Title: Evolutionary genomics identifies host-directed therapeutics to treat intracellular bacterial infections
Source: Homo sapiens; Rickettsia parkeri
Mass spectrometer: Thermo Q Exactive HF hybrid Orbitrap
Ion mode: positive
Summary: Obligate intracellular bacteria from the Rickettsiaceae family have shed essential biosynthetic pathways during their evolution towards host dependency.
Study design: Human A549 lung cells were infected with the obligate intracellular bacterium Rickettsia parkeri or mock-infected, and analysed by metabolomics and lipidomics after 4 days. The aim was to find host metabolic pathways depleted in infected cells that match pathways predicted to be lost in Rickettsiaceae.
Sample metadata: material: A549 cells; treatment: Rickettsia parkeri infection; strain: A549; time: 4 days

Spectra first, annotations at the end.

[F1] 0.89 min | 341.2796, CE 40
55.0554 [21.4%][C4H7+] 69.0710 [13.3%][C5H9+] 83.0866 [24.5%][C6H11+] 100.1130 [45.8%][C6H14N+] 154.1235 [50.0%][C9H16NO+] 171.1500 [24.1%][C9H19N2O+] 198.1858 [100.0%][C12H24NO+] 216.1960 [94.5%] 301.7717 [13.3%] 301.8083 [22.5%] 323.2712 [27.4%][C19H35N2O2+ (loss of H2O)] 341.2769 [22.6%]
[F2] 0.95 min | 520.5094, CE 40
55.0554 [15.6%][C4H7+] 57.0710 [6.6%][C4H9+] 60.0818 [5.7%] 67.0554 [17.7%][C5H7+] 69.0710 [16.7%][C5H9+] 79.0049 [4.8%] 79.0553 [8.9%][C6H7+] 81.0709 [9.2%][C6H9+] 82.0659 [7.3%][C5H8N+] 83.0865 [12.8%][C6H11+] 86.0923 [4.7%] 86.0974 [25.4%] 89.0604 [6.5%] 93.0710 [11.1%][C7H9+] 95.0865 [11.3%][C7H11+] 109.1019 [6.0%][C8H13+] 125.0007 [20.5%] 170.8656 [4.9%] 184.0739 [100.0%] 264.2688 [53.7%] 280.2648 [19.5%][C18H34NO+] 301.7792 [13.6%] 333.0136 [5.8%] 502.4998 [30.4%][C34H64NO+ (loss of H2O)] 520.5109 [45.0%][C34H66NO2+ (precursor)]
[F3] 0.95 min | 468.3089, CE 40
57.0712 [4.3%][C4H9+] 60.0820 [9.4%][C3H10N+] 86.0974 [39.3%][C5H12N+] 89.0607 [7.7%][C4H9O2+] 104.1077 [55.2%][C5H14NO+] 123.9027 [3.0%] 125.0004 [25.9%][C2H6O4P+] 133.0865 [4.8%][C6H13O3+] 184.0739 [100.0%][C5H15NO4P+] 257.0304 [3.2%] 283.1753 [6.1%] 301.7932 [7.1%] 419.8156 [3.6%] 450.3030 [4.0%] 468.3071 [18.1%][C22H47NO7P+ (precursor)]
[F4] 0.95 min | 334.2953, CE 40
60.0454 [100.0%][C2H6NO+] 67.0553 [13.1%][C5H7+] 81.0709 [10.1%][C6H9+] 88.9446 [8.7%] 95.0863 [10.4%][C7H11+] 120.0596 [8.6%] 241.1955 [12.6%] 271.8403 [9.6%] 301.7949 [14.1%] 316.2855 [28.7%] 334.2963 [89.0%][C18H40NO4+ (precursor)]
[F5] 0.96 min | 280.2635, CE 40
55.0552 [15.7%][C4H7+] 56.0504 [11.0%][C3H6N+] 67.0553 [17.5%][C5H7+] 69.0708 [9.3%][C5H9+] 79.0551 [6.6%][C6H7+] 81.0706 [13.4%][C6H9+] 82.0659 [6.0%][C5H8N+] 83.0863 [6.0%][C6H11+] 86.0609 [5.2%][C4H8NO+] 91.0547 [2.9%][C7H7+] 93.0706 [4.9%][C7H9+] 95.0863 [9.8%][C7H11+] 109.1015 [4.6%][C8H13+] 113.0603 [7.2%] 140.8138 [3.2%] 192.8137 [3.1%] 250.2536 [3.5%][C17H32N+ (loss of CH2O)] 258.7624 [2.9%] 262.2532 [5.6%] 280.2638 [100.0%][C18H34NO+ (precursor)]

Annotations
F1 (341.2796): Ion C19H37N2O3+, likely [M+H]+ of C19H36N2O3; structure open.
Structure candidates for C19H36N2O3 [M+H]+, most likely first: CUDA (internal standard), O=C(O)CCCCCCCCCCCNC(=O)NC1CCCCC1 (0.30); something else (0.70)
F2 (520.5094): Lipid: Cer 18:1;O2/16:0 (C34H67NO3, [M+H-H2O]+). Double-bond positions are not determined.
F3 (468.3089): LPC 14:0, C22H46NO7P, [M+H]+; lysophosphatidylcholine by its class-specific fragments. The spectrum gives chain length, not branching or attachment site.
F4 (334.2953): Ion C18H40NO4+, likely [M+H]+ of C18H39NO4; structure open.
F5 (280.2635): Ion formula C18H34NO+; adduct and structure open.
